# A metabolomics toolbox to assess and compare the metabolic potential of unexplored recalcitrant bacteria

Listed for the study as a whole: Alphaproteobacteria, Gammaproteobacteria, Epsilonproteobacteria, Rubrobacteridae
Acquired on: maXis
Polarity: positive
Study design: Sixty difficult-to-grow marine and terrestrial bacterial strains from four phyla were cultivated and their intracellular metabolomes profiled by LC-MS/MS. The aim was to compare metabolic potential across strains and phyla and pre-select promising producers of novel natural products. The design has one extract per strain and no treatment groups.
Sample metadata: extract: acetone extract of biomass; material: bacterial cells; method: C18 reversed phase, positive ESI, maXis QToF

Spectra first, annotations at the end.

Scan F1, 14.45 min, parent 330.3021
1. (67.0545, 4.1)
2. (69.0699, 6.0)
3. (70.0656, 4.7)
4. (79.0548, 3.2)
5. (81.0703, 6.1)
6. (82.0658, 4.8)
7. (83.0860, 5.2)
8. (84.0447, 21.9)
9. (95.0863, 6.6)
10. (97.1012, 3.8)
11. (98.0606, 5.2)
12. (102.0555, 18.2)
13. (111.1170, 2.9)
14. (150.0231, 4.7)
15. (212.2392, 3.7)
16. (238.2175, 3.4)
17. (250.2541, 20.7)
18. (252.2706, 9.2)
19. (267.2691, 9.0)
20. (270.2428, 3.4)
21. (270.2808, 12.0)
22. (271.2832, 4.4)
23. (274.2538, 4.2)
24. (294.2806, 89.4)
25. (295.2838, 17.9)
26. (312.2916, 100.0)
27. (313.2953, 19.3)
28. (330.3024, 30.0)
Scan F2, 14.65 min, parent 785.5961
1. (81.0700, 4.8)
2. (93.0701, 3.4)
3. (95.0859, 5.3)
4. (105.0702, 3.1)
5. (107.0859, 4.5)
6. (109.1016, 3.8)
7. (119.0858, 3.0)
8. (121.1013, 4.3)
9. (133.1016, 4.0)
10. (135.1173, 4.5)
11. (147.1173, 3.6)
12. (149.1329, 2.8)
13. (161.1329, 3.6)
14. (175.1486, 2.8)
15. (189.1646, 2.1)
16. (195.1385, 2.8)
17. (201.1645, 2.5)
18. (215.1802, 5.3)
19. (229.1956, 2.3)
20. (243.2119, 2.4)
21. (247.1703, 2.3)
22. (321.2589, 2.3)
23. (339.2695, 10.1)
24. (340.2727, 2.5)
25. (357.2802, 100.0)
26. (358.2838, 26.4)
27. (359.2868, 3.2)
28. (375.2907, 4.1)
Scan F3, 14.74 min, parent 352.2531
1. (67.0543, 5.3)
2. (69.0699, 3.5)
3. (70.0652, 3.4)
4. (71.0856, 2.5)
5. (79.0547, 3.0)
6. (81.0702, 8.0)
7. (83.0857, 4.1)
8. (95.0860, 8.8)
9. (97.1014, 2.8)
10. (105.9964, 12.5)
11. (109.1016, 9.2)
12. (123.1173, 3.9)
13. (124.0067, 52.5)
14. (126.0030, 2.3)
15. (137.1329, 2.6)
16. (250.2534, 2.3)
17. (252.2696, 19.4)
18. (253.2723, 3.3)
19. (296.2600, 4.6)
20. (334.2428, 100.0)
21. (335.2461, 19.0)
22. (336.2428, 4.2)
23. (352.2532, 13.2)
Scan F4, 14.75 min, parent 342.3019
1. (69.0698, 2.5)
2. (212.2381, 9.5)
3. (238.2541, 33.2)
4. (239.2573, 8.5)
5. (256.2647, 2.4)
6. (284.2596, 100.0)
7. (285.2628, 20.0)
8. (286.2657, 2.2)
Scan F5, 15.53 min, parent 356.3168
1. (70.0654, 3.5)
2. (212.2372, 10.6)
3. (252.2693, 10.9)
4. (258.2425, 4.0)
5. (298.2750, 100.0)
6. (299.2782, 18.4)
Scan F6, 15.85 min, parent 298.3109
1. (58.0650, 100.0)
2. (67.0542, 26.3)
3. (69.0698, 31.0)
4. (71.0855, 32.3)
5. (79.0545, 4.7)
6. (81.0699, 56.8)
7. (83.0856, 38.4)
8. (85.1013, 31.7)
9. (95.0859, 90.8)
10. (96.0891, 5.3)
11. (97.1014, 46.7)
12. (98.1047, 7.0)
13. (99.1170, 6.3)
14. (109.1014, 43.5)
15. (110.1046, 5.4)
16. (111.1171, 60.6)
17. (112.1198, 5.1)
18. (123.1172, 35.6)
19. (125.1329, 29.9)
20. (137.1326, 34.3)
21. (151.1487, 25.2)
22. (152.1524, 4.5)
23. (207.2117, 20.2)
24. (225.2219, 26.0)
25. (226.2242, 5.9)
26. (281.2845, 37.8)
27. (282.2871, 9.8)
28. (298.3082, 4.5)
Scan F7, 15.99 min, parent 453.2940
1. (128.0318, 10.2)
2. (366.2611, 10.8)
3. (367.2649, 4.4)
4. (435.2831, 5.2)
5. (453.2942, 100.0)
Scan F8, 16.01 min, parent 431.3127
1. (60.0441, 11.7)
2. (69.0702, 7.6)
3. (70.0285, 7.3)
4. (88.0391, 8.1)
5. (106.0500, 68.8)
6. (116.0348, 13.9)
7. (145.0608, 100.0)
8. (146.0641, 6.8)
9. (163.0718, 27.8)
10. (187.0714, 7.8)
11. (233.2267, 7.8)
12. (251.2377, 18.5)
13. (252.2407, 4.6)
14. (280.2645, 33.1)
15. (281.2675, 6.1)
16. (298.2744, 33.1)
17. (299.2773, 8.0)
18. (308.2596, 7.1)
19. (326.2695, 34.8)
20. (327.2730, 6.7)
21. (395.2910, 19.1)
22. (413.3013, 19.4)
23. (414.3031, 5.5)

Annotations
F1 (330.3021): Ion C19H40NO3+, likely [M+H]+ of C19H39NO3; structure open.
Fragment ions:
  330.3024: C19H40NO3+ precursor
  312.2916: C19H38NO2+ (H2O lost)
  294.2806: C19H36NO+ (2 H2O lost)
  270.2808: C17H36NO+ (C2H4O2 lost)
  267.2691: C18H35O+ (CH5NO2 lost)
  252.2706: C17H34N+ (C2H6O3 lost)
  250.2541: C17H32N+ (C2H8O3 lost)
  102.0555: C4H8NO2+
  98.0606: C5H8NO+
  95.0863: C7H11+
  84.0447: C4H6NO+
  83.0860: C6H11+
  82.0658: C5H8N+
  81.0703: C6H9+
  70.0656: C4H8N+
  69.0699: C5H9+
  67.0545: C5H7+
F2 (785.5961): The ion is C48H81O8+. Likely class: Steroids and steroid derivatives.
Fragment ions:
  375.2907: C24H39O3+
  357.2802: C24H37O2+
  339.2695: C24H35O+
  215.1802: C16H23+
  135.1173: C10H15+
  121.1013: C9H13+
  107.0859: C8H11+
  95.0859: C7H11+
  81.0700: C6H9+
F3 (352.2531): Ion C17H38NO4S+, likely [M+H]+ of C17H37NO4S; structure open. Likely class: Organic sulfonic acids and derivatives.
Fragment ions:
  352.2532: C17H38NO4S+ precursor
  334.2428: C17H36NO3S+ (H2O lost)
  252.2696: C17H34N+ (H4O4S lost)
  124.0067: C2H6NO3S+
  109.1016: C8H13+
  105.9964: C2H4NO2S+
  95.0860: C7H11+
  83.0857: C6H11+
  81.0702: C6H9+
  67.0543: C5H7+
Candidates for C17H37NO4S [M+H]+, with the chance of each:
  30% Capnine, CC(C)CCCCCCCCCCCC(O)C(N)CS(=O)(=O)O
  8% CCCCCCCCCCCCCCC(O)C(N)CS(=O)(=O)O (in silico)
  62% none of these
F4 (342.3019): Ion C20H40NO3+, likely [M+H]+ of C20H39NO3; structure open. Likely class: Carboxylic acids and derivatives.
Fragment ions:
  284.2596: C17H34NO2+ (C3H6O lost)
  238.2541: C16H32N+ (C4H8O3 lost)
  212.2381: C14H30N+ (C6H10O3 lost)
Candidates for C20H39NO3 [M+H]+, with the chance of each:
  14% CCCCCCCCCCCCCC(NC(C)CC(C)=O)C(=O)O (in silico)
  86% none of these
F5 (356.3168): Ion C21H42NO3+, likely [M+H]+ of C21H41NO3; structure open. Likely class: Carboxylic acids and derivatives. Confidence 0.92.
Fragment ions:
  298.2750: C18H36NO2+ (C3H6O lost)
  258.2425: C15H32NO2+ (C6H10O lost)
  252.2693: C17H34N+ (C4H8O3 lost)
  212.2372: C14H30N+ (C7H12O3 lost)
F6 (298.3109): Ion C19H40NO+, likely [M+H]+ of C19H39NO; structure open.
Fragment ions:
  298.3082: C19H40NO+ precursor
  281.2845: C19H37O+ (NH3 lost)
  225.2219: C15H29O+ (C4H11N lost)
  151.1487: C11H19+ (C8H21NO lost)
  137.1326: C10H17+ (C9H23NO lost)
  125.1329: C9H17+ (C10H23NO lost)
  123.1172: C9H15+ (C10H25NO lost)
  111.1171: C8H15+ (C11H25NO lost)
  109.1014: C8H13+ (C11H27NO lost)
  99.1170: C7H15+ (C12H25NO lost)
  97.1014: C7H13+
  95.0859: C7H11+
  85.1013: C6H13+
  83.0856: C6H11+
  81.0699: C6H9+
  79.0545: C6H7+
  71.0855: C5H11+
  69.0698: C5H9+
  67.0542: C5H7+
  58.0650: C3H8N+
F7 (453.2940): Ion C22H42N2NaO6+, likely [M+Na]+ of C22H42N2O6; structure open. Likely class: Carboxylic acids and derivatives. Confidence 0.99.
Fragment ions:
  453.2942: C22H42N2NaO6+ precursor
  435.2831: C22H40N2NaO5+ (H2O lost)
  366.2611: C19H37NNaO4+ (C3H5NO2 lost)
  128.0318: C3H7NNaO3+
Candidates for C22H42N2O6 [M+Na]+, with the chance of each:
  25% N-3-hydroxy-13-methyl-hexadecanoyl glycyl-serine, CC(C)CCCCCCCCCCCC(O)CC(=O)NCC(=O)NC(CO)C(=O)O
  6% CCCCCCCCCCCCCCC(O)CC(=O)NCC(=O)NC(CO)C(=O)O (in silico)
  4% CCCC(C)CCCCCCCCCC(O)CC(=O)NCC(=O)NC(CO)C(=O)O
  65% none of these
F8 (431.3127): Ion C22H43N2O6+, likely [M+H]+ of C22H42N2O6; structure open. Likely class: Carboxylic acids and derivatives.
Fragment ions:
  413.3013: C22H41N2O5+ (H2O lost)
  395.2910: C22H39N2O4+ (2 H2O lost)
  326.2695: C19H36NO3+ (C3H7NO3 lost)
  308.2596: C19H34NO2+ (C3H9NO4 lost)
  298.2744: C18H36NO2+ (C4H7NO4 lost)
  280.2645: C18H34NO+ (C4H9NO5 lost)
  251.2377: C17H31O+ (C5H12N2O5 lost)
  233.2267: C17H29+ (C5H14N2O6 lost)
  187.0714: C7H11N2O4+
  163.0718: C5H11N2O4+
  145.0608: C5H9N2O3+
  116.0348: C4H6NO3+
  106.0500: C3H8NO3+
  88.0391: C3H6NO2+
  70.0285: C3H4NO+
  69.0702: C5H9+
  60.0441: C2H6NO+
Candidates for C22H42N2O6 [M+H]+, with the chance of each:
  30% N-3-hydroxy-13-methyl-hexadecanoyl glycyl-serine, CC(C)CCCCCCCCCCCC(O)CC(=O)NCC(=O)NC(CO)C(=O)O
  3% CCCCCCCCCCCCCCC(O)CC(=O)NCC(=O)NC(CO)C(=O)O (in silico)
  3% CCCC(C)CCCCCCCCCC(O)CC(=O)NCC(=O)NC(CO)C(=O)O
  64% none of these
